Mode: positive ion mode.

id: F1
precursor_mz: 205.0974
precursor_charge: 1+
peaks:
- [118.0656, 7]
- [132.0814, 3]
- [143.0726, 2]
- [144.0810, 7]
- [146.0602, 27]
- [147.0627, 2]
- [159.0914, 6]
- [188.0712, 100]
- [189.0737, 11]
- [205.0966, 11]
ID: Tryptophan, C11H12N2O2, [M+H]+, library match (level 2). SMILES NC(Cc1c[nH]c2ccccc12)C(=O)O Ambiguous: O=C(O)CNCc1c[nH]c2ccccc12 fits too. (Indoles and derivatives). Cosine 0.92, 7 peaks. Elutes at 1.2 min.
Annotated peaks: 118.0656: C8H8N+ (loss of C3H5NO2) | 132.0814: C9H10N+ (loss of C2H3NO2) | 144.0810: C10H10N+ (loss of CH3NO2) | 146.0602: C9H8NO+ (loss of C2H5NO) | 159.0914: C10H11N2+ (loss of CH2O2) | 188.0712: C11H10NO2+ (loss of NH3) | 205.0966: C11H13N2O2+ precursor

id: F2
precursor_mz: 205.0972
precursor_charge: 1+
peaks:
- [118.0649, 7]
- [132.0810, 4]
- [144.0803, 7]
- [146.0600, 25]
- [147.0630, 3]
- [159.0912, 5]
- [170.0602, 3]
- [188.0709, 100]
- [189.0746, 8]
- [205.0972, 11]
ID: [M+H]+, C11H12N2O2, NC(Cc1c[nH]c2ccccc12)C(=O)O, Tryptophan [level 2] The isomer O=C(O)CNCc1c[nH]c2ccccc12 fits about as well. Compound class: Indoles and derivatives. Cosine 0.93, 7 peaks. Elutes at 1.3 min.
Annotated peaks: 118.0649: C8H8N+ (loss of C3H5NO2) | 132.0810: C9H10N+ (loss of C2H3NO2) | 144.0803: C10H10N+ (loss of CH3NO2) | 146.0600: C9H8NO+ (loss of C2H5NO) | 159.0912: C10H11N2+ (loss of CH2O2) | 170.0602: C11H8NO+ (loss of H2O + NH3) | 188.0709: C11H10NO2+ (loss of NH3) | 205.0972: C11H13N2O2+ precursor

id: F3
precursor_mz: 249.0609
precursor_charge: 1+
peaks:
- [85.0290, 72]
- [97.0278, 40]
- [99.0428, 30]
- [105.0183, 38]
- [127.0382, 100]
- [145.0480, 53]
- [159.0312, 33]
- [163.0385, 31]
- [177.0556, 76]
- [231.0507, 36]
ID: The ion is C9H13O8+. (p = 0.97). Elutes at 1.3 min.
Possible structures (probability): O=C(O)CC(=O)OCC1OC(O)C(O)C(O)C1O as [M+H-H2O]+ (0.11) | O=C1CC(=O)OC2C(O)C(O)OC(CO1)C2O as [M+H]+ (0.03) | other (0.86)
Annotated peaks: 85.0290: C4H5O2+ | 97.0278: C5H5O2+ | 105.0183: C3H5O4+ | 127.0382: C6H7O3+ | 231.0507: C9H11O7+ (loss of H2O)

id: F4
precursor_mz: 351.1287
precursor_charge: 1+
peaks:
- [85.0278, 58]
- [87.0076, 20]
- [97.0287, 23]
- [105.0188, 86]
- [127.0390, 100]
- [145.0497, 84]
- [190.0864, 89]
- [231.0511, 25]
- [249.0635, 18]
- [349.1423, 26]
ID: Ion C14H23O10+, likely [M+H]+ of C14H22O10; structure open. (p = 0.96). Elutes at 1.3 min.
Annotated peaks: 85.0278: C4H5O2+ | 87.0076: C3H3O3+ | 97.0287: C5H5O2+ | 105.0188: C3H5O4+ | 127.0390: C6H7O3+ | 145.0497: C6H9O4+

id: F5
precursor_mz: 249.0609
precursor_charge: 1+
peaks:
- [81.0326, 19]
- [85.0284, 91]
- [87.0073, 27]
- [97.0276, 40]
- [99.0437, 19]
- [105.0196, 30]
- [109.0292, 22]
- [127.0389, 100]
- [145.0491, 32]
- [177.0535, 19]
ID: The ion is C9H13O8+. (p = 0.97). Elutes at 1.3 min.
Possible structures (probability): O=C(O)CC(=O)OCC1OC(O)C(O)C(O)C1O as [M+H-H2O]+ (0.12) | O=C1CC(=O)OC2C(O)C(O)OC(CO1)C2O as [M+H]+ (0.03) | other (0.85)
Annotated peaks: 81.0326: C5H5O+ | 85.0284: C4H5O2+ | 87.0073: C3H3O3+ | 97.0276: C5H5O2+ | 99.0437: C5H7O2+ | 109.0292: C6H5O2+ | 127.0389: C6H7O3+ | 145.0491: C6H9O4+

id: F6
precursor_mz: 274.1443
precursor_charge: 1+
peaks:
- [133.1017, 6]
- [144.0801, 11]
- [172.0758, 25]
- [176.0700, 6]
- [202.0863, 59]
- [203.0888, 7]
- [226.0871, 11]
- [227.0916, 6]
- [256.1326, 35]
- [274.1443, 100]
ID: Ion C16H20NO3+, likely [M+H]+ of C16H19NO3; structure open. Likely class: Quinolines and derivatives. (p = 0.90). Elutes at 1.3 min.
Possible structures (probability): COc1c(CC2OC2(C)C)c(=O)n(C)c2ccccc12 as [M+H]+ (0.14) | Edulinine, COc1c(CC(O)C(C)(C)O)c(=O)n(C)c2ccccc12 as [M+H-H2O]+ (0.11) | Orijanone, COc1c(CC(=O)C(C)C)c(=O)n(C)c2ccccc12 as [M+H]+ (0.11) | COc1c2c(nc3c(C)cccc13)OC(C(C)(C)O)C2 as [M+H]+ (in silico) (0.06) | other (0.58)
Annotated peaks: 133.1017: C10H13+ | 144.0801: C10H10N+ | 172.0758: C11H10NO+ | 176.0700: C10H10NO2+ (loss of C6H10O) | 202.0863: C12H12NO2+ (loss of C4H8O) | 226.0871: C14H12NO2+ (loss of C2H8O) | 256.1326: C16H18NO2+ (loss of H2O) | 274.1443: C16H20NO3+ precursor

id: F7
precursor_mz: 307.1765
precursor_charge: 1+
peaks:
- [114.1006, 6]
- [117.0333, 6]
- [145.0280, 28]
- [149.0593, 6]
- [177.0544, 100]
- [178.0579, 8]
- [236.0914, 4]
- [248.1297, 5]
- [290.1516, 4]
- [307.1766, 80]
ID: Formula C15H22N4O3, ion [M+H]+. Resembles Feruloyl agmatine (COc1cc(C=CC(=O)NCCCCN=C(N)N)ccc1O) but not peak for peak; possibly an isomer. Class: Phenylpropanoids and polyketides > Cinnamic acids and derivatives. Elutes at 1.4 min.
Annotated peaks: 117.0333: C8H5O+ | 145.0280: C9H5O2+ | 149.0593: C9H9O2+ | 177.0544: C10H9O3+ | 307.1766: C15H23N4O3+ precursor

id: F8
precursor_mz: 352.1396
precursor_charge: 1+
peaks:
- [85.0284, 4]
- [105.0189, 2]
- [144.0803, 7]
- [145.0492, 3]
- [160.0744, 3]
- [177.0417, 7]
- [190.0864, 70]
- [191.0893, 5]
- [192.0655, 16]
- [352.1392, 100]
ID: Ion C17H22NO7+, likely [M+H]+ of C17H21NO7; structure open. Likely class: Quinolines and derivatives. (p = 0.94). Elutes at 1.4 min.
Possible structures for C17H21NO7 [M+H]+ (probability): Cn1c(=O)cc(COC2OC(CO)C(O)C(O)C2O)c2ccccc21 (in silico) (0.09) | Cn1c(COC2OC(CO)C(O)C(O)C2O)cc(=O)c2ccccc21 (in silico) (0.08) | other (0.83)
Annotated peaks: 85.0284: C4H5O2+ | 144.0803: C10H10N+ | 177.0417: C9H7NO3+• | 190.0864: C11H12NO2+ | 192.0655: C10H10NO3+ | 352.1392: C17H22NO7+ precursor

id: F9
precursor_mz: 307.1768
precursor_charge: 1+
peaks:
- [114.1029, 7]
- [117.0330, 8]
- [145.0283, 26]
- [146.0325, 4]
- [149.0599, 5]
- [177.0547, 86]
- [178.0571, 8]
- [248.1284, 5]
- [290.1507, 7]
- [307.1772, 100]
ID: Level 3: C15H22N4O3 | [M+H]+ | Feruloyl agmatine or isomer | COc1cc(C=CC(=O)NCCCCN=C(N)N)ccc1O. Class: Cinnamic acids and derivatives. Elutes at 1.6 min.
Annotated peaks: 114.1029: C5H12N3+ | 117.0330: C8H5O+ | 145.0283: C9H5O2+ | 149.0599: C9H9O2+ | 177.0547: C10H9O3+ | 248.1284: C14H18NO3+ (loss of CH5N3) | 290.1507: C15H20N3O3+ (loss of NH3) | 307.1772: C15H23N4O3+ precursor

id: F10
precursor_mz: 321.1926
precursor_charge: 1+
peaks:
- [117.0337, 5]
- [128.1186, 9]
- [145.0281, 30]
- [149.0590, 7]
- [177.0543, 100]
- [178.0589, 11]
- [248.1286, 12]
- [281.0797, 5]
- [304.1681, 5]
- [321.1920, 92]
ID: Ion C16H25N4O3+, likely [M+H]+ of C16H24N4O3; structure open. Likely class: Cinnamic acids and derivatives. (p = 0.98). Elutes at 1.6 min.
Possible structures for C16H24N4O3 [M+H]+ (probability): CN=C(N)NCCCCNC(=O)C=Cc1ccc(O)c(OC)c1 (in silico) (0.20) | other (0.80)
Annotated peaks: 117.0337: C8H5O+ | 128.1186: C6H14N3+ | 145.0281: C9H5O2+ | 149.0590: C9H9O2+ | 177.0543: C10H9O3+ | 248.1286: C14H18NO3+ (loss of C2H7N3) | 321.1920: C16H25N4O3+ precursor

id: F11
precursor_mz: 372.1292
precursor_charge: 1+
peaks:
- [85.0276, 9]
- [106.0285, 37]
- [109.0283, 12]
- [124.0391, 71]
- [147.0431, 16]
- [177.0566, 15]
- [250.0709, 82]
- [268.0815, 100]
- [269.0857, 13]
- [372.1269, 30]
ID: Ion C16H22NO9+, likely [M+H]+ of C16H21NO9; structure open. (p = 0.98). Elutes at 1.6 min.
Possible structures for C16H21NO9 [M+H]+ (probability): CC(C)(OC1OC(COC(=O)c2cccnc2)C(O)C(O)C1O)C(=O)O (in silico) (0.13) | other (0.87)
Annotated peaks: 85.0276: C4H5O2+ | 106.0285: C6H4NO+ | 109.0283: C6H5O2+ | 124.0391: C6H6NO2+ | 147.0431: C9H7O2+ | 177.0566: C13H7N+• | 250.0709: C12H12NO5+ | 268.0815: C12H14NO6+ | 372.1269: C16H22NO9+ precursor

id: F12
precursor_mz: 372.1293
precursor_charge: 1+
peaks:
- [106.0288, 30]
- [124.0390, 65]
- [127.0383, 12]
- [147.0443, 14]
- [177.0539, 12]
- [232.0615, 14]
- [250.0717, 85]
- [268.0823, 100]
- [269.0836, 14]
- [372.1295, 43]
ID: Ion C16H22NO9+, likely [M+H]+ of C16H21NO9; structure open. (p = 0.98). Elutes at 1.6 min.
Possible structures for C16H21NO9 [M+H]+ (probability): CC(C)(OC1OC(COC(=O)c2cccnc2)C(O)C(O)C1O)C(=O)O (in silico) (0.13) | other (0.87)
Annotated peaks: 106.0288: C6H4NO+ | 124.0390: C6H6NO2+ | 127.0383: C6H7O3+ | 147.0443: C9H7O2+ | 177.0539: C10H9O3+ | 250.0717: C12H12NO5+ | 268.0823: C12H14NO6+ | 372.1295: C16H22NO9+ precursor

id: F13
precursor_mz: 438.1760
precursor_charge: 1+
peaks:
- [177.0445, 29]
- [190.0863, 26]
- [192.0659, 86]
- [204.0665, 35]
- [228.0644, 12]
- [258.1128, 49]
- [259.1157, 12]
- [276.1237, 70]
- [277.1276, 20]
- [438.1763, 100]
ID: Ion C21H28NO9+, likely [M+H]+ of C21H27NO9; structure open. (p = 0.90). Elutes at 1.7 min.
Annotated peaks: 190.0863: C11H12NO2+ | 192.0659: C10H10NO3+ | 228.0644: C13H10NO3+ | 258.1128: C15H16NO3+ | 276.1237: C15H18NO4+ | 438.1763: C21H28NO9+ precursor

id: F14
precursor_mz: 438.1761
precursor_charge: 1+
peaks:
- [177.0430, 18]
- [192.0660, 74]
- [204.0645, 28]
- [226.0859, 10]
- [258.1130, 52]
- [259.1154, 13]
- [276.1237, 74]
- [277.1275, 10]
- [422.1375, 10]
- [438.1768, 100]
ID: Ion C21H28NO9+, likely [M+H]+ of C21H27NO9; structure open. (p = 0.91). Elutes at 1.7 min.
Annotated peaks: 192.0660: C10H10NO3+ | 204.0645: C11H10NO3+ | 226.0859: C14H12NO2+ | 258.1130: C15H16NO3+ | 276.1237: C15H18NO4+ | 438.1768: C21H28NO9+ precursor

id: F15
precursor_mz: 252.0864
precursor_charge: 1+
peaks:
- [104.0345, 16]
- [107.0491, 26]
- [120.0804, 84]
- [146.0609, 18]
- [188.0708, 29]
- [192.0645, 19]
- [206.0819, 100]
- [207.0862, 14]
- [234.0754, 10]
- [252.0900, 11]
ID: Ion C12H14NO5+, likely [M+H]+ of C12H13NO5; structure open. (p = 0.99). Elutes at 1.8 min.
Possible structures for C12H13NO5 [M+H]+ (probability): n-carboxyacetyl-d-phenylalanine, O=C(O)CC(=O)NC(Cc1ccccc1)C(=O)O (0.34) | other (0.66)
Annotated peaks: 104.0345: C3H6NO3+ | 107.0491: C7H7O+ | 120.0804: C8H10N+ | 146.0609: C9H8NO+ | 188.0708: C11H10NO2+ (loss of CH2O2 + H2O) | 192.0645: C10H10NO3+ (loss of C2H4O2) | 206.0819: C11H12NO3+ (loss of CH2O2) | 234.0754: C12H12NO4+ (loss of H2O)

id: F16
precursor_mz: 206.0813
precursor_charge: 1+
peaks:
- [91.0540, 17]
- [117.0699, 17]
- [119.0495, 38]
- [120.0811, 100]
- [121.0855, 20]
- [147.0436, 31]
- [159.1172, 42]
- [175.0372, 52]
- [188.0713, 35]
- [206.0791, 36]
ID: The ion is C11H12NO3+. May be an in-source fragment. (p = 0.99). Elutes at 1.8 min.
Annotated peaks: 91.0540: C7H7+ | 117.0699: C9H9+ (loss of C2H3NO3) | 119.0495: C8H7O+ (loss of C3H5NO2) | 120.0811: C8H10N+ (loss of C3H2O3) | 147.0436: C9H7O2+ (loss of C2H5NO) | 188.0713: C11H10NO2+ (loss of H2O) | 206.0791: C11H12NO3+ precursor

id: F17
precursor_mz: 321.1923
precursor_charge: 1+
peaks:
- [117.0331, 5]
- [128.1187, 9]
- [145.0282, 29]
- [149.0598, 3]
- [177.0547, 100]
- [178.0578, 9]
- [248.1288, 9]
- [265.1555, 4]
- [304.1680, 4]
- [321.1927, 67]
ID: Ion C16H25N4O3+, likely [M+H]+ of C16H24N4O3; structure open. Likely class: Cinnamic acids and derivatives. (p = 0.98). Elutes at 1.8 min.
Possible structures for C16H24N4O3 [M+H]+ (probability): CN=C(N)NCCCCNC(=O)C=Cc1ccc(O)c(OC)c1 (in silico) (0.20) | other (0.80)
Annotated peaks: 117.0331: C8H5O+ | 128.1187: C6H14N3+ | 145.0282: C9H5O2+ | 177.0547: C10H9O3+ | 248.1288: C14H18NO3+ (loss of C2H7N3) | 321.1927: C16H25N4O3+ precursor

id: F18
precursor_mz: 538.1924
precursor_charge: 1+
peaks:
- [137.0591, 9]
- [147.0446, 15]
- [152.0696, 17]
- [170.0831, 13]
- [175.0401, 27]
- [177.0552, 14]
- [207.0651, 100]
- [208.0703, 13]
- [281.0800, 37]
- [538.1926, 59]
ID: Ion C25H32NO12+, likely [M+H]+ of C25H31NO12; structure open. (p = 0.96). Elutes at 1.9 min.
Possible structures for C25H31NO12 [M+H]+ (probability): COc1cc(C=CC(=O)OCC2OC(OCc3cnc(C)c(O)c3CO)C(O)C(O)C2O)cc(OC)c1O (in silico) (0.18) | other (0.82)
Annotated peaks: 137.0591: C8H9O2+ | 147.0446: C9H7O2+ | 152.0696: C8H10NO2+ | 177.0552: C10H9O3+ | 207.0651: C11H11O4+ | 281.0800: C17H13O4+ | 538.1926: C25H32NO12+ precursor

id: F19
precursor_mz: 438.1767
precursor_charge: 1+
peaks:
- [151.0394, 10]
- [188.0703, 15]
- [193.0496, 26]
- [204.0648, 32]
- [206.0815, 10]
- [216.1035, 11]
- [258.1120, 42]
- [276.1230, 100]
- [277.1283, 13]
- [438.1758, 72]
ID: Ion C21H28NO9+, likely [M+H]+ of C21H27NO9; structure open. Likely class: Quinolines and derivatives. (p = 0.91). Elutes at 1.9 min.
Annotated peaks: 151.0394: C8H7O3+ | 188.0703: C11H10NO2+ | 193.0496: C10H9O4+ | 204.0648: C11H10NO3+ | 206.0815: C11H12NO3+ | 258.1120: C15H16NO3+ | 276.1230: C15H18NO4+ | 438.1758: C21H28NO9+ precursor

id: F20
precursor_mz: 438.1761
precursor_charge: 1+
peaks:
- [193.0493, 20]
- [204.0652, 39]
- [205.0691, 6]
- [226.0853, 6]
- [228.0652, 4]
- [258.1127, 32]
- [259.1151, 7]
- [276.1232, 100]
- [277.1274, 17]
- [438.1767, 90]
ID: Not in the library, but it fragments like sec-o-Glucosylhamaudol (Cc1cc(=O)c2c(O)c3c(cc2o1)OC(C)(C)C(OC1OC(CO)C(O)C(O)C1O)C3) offset by -0.9840 = +HN -O. (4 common, 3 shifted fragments) That gives C21H27NO9 ([M+H]+). The link is tentative. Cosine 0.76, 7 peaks. Elutes at 2.0 min.
Annotated peaks: 193.0493: C10H9O4+ | 204.0652: C11H10NO3+ | 258.1127: C15H16NO3+ | 276.1232: C15H18NO4+ | 438.1767: C21H28NO9+ precursor

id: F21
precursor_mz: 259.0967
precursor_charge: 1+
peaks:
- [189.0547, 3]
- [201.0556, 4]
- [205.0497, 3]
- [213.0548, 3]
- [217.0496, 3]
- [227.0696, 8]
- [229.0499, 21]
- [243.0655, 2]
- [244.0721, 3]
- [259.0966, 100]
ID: The ion is C15H15O4+. Likely class: Coumarins and derivatives. May be an in-source fragment. (p = 1.00). Elutes at 2.1 min.
Annotated peaks: 189.0547: C11H9O3+ (loss of C4H6O) | 205.0497: C11H9O4+ (loss of C4H6) | 213.0548: C13H9O3+ (loss of C2H6O) | 217.0496: C12H9O4+ (loss of C3H6) | 227.0696: C14H11O3+ (loss of CH4O) | 229.0499: C13H9O4+ (loss of C2H6) | 243.0655: C14H11O4+ (loss of CH4) | 244.0721: C14H12O4+• | 259.0966: C15H15O4+ precursor

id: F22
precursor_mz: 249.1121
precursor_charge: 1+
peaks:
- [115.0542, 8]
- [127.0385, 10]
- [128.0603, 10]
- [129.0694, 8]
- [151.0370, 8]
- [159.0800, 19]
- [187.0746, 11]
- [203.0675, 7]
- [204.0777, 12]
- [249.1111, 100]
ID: The ion is C14H17O4+. (p = 0.99). Elutes at 2.1 min.
Possible structures for C14H16O4 [M+H]+ (probability): COC(=O)C1(C)CCc2cc(OC)ccc2C1=O (0.21) | COC(=O)C1(C)CCc2ccc(OC)cc2C1=O (0.04) | 9alpha-Hydroxyfraxinellone, CC1=C2C(=O)OC(c3ccoc3)C2(C)CCC1O (0.04) | other (0.71)
Annotated peaks: 115.0542: C9H7+ | 127.0385: C6H7O3+ | 129.0694: C10H9+ | 159.0800: C11H11O+ (loss of C3H6O3) | 187.0746: C12H11O2+ (loss of C2H6O2) | 204.0777: C12H12O3+• | 249.1111: C14H17O4+ precursor

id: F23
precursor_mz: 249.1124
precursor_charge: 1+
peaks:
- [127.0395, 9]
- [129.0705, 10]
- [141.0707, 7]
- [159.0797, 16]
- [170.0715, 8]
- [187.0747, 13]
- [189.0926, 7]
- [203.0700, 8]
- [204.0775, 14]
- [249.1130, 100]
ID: The ion is C14H17O4+. (p = 1.00). Elutes at 2.1 min.
Annotated peaks: 127.0395: C6H7O3+ | 129.0705: C10H9+ | 141.0707: C11H9+ | 159.0797: C11H11O+ (loss of C3H6O3) | 187.0747: C12H11O2+ (loss of C2H6O2) | 203.0700: C12H11O3+ (loss of C2H6O) | 204.0775: C12H12O3+• | 249.1130: C14H17O4+ precursor

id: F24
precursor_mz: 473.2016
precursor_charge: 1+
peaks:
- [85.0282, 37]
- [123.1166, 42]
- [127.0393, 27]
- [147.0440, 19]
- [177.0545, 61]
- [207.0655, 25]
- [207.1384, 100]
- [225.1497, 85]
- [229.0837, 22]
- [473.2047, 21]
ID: Ion C22H33O11+, likely [M+H]+ of C22H32O11; structure open. (p = 0.92). Elutes at 2.1 min.
Annotated peaks: 85.0282: C4H5O2+ | 123.1166: C9H15+ | 127.0393: C6H7O3+ | 147.0440: C9H7O2+ | 177.0545: C10H9O3+ | 207.0655: C11H11O4+ | 207.1384: C13H19O2+ | 473.2047: C22H33O11+ precursor

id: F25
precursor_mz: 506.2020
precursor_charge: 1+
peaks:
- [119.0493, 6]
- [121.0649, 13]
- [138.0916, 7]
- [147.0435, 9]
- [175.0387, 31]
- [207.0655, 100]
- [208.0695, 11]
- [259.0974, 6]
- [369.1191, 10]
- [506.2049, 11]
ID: The ion is C25H32NO10+. (p = 0.98). Elutes at 2.2 min.
Annotated peaks: 119.0493: C8H7O+ | 121.0649: C8H9O+ | 138.0916: C8H12NO+ | 147.0435: C9H7O2+ | 175.0387: C10H7O3+ | 207.0655: C11H11O4+ | 506.2049: C25H32NO10+ precursor

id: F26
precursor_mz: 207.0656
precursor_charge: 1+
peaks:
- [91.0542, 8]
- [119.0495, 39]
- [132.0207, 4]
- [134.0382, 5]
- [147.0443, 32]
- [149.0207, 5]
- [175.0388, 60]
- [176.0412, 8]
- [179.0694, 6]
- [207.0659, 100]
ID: The ion is C11H11O4+. Likely class: Cinnamic acids and derivatives. (p = 1.00). Elutes at 2.3 min.
Annotated peaks: 91.0542: C7H7+ | 119.0495: C8H7O+ (loss of C3H4O3) | 147.0443: C9H7O2+ (loss of C2H4O2) | 175.0388: C10H7O3+ (loss of CH4O) | 179.0694: C10H11O3+ (loss of CO) | 207.0659: C11H11O4+ precursor

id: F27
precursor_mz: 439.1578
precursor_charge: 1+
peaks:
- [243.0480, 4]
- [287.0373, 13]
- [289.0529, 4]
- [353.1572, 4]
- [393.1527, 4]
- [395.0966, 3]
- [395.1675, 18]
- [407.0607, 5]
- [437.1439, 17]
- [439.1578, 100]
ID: The ion is C19H28NaO10+. (p = 0.96). Elutes at 2.3 min.
Annotated peaks: 243.0480: C8H12NaO7+ | 287.0373: C9H12NaO9+ | 289.0529: C9H14NaO9+ | 353.1572: C16H26NaO7+ (loss of C3H2O3) | 393.1527: C18H26NaO8+ (loss of CH2O2) | 395.1675: C18H28NaO8+ (loss of CO2) | 439.1578: C19H28NaO10+ precursor

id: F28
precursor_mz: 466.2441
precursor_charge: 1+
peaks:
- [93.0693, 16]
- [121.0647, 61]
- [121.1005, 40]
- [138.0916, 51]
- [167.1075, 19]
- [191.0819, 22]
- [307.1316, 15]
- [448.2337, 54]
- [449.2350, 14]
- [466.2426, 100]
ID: Ion C24H36NO8+, likely [M+H]+ of C24H35NO8; structure open. (p = 0.93). Elutes at 2.4 min.
Annotated peaks: 93.0693: C7H9+ | 121.0647: C8H9O+ | 121.1005: C9H13+ | 138.0916: C8H12NO+ | 167.1075: C10H15O2+ | 448.2337: C24H34NO7+ (loss of H2O) | 466.2426: C24H36NO8+ precursor

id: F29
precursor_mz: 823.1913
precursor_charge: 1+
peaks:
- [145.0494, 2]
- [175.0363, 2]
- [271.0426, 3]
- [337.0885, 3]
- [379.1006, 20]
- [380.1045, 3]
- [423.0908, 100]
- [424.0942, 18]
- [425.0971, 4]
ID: The ion is C34H40NaO22+. (p = 0.96). Elutes at 2.4 min.
Annotated peaks: 379.1006: C16H20NaO9+

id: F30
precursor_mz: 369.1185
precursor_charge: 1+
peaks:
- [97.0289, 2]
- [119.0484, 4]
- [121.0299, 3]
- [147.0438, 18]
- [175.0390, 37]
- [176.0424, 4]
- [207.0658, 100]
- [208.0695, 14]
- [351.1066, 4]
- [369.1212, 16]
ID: The ion is C17H21O9+. Likely class: Cinnamic acids and derivatives. (p = 1.00). Elutes at 2.5 min.
Annotated peaks: 147.0438: C9H7O2+ | 175.0390: C10H7O3+ | 207.0658: C11H11O4+ | 369.1212: C17H21O9+ precursor

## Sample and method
Organism or sample type: Citrus sinensis
Mass spectrometer: maXis 4G
Preparation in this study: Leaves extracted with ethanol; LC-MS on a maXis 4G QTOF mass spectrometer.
Method: maXis 4G LC-MS
Material: leaf
Extract: ethanol
Dataset: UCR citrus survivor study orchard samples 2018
